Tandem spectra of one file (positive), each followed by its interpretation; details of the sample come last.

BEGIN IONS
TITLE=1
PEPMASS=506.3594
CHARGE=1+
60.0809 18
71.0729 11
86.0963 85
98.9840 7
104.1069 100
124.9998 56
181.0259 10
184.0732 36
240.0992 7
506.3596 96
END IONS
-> Likely formula C26H52NO6P ([M+H]+, ion C26H53NO6P+). Estimated probability 0.94. Retention 7.9 min.

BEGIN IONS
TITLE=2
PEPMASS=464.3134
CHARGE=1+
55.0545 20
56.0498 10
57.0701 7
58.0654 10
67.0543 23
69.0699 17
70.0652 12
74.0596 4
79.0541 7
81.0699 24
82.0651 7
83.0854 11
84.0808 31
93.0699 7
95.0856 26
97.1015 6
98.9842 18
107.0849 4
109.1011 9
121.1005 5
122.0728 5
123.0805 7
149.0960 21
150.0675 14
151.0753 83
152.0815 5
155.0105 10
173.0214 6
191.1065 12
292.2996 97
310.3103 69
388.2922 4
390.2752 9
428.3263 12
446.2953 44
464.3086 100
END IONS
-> [M+H]+ of C23H46NO6P. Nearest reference: LPE O-18:2; the fit is partial. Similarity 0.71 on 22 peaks. Retention 7.9 min.

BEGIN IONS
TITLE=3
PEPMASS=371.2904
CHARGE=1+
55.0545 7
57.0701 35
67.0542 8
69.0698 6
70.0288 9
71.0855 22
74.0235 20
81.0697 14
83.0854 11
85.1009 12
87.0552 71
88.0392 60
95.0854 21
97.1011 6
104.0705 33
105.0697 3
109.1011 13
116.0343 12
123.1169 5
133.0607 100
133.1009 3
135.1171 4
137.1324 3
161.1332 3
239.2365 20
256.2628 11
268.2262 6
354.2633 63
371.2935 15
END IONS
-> Fragment formulas: 133.0607 C4H9N2O3+, 87.0552 C3H7N2O+. Level 3: C20H38N2O4 | [M+H]+ | CCCCCCCCCCCCCCCC(=O)NC(CC(N)=O)C(=O)O or isomer Chain isomers are possible. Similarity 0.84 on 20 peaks. Retention 8.0 min.

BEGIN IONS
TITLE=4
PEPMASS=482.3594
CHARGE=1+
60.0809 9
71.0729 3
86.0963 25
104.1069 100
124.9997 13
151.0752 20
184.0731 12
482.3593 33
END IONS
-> Fragment formulas: 124.9997 C2H6O4P+, 104.1069 C5H14NO+, 86.0963 C5H12N+. [M+H]+ of LPC O-16:0, C24H52NO6P; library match, given at the level the spectrum supports. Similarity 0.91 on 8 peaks. Retention 8.0 min.

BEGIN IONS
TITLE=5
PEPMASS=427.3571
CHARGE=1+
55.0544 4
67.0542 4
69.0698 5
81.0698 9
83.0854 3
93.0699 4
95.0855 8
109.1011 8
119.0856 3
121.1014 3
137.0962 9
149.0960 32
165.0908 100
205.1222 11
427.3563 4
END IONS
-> The ion is C29H47O2+. Estimated probability 1.00. Retention 8.0 min.

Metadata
Organism: Mus musculus
Instrument: Q Exactive
Study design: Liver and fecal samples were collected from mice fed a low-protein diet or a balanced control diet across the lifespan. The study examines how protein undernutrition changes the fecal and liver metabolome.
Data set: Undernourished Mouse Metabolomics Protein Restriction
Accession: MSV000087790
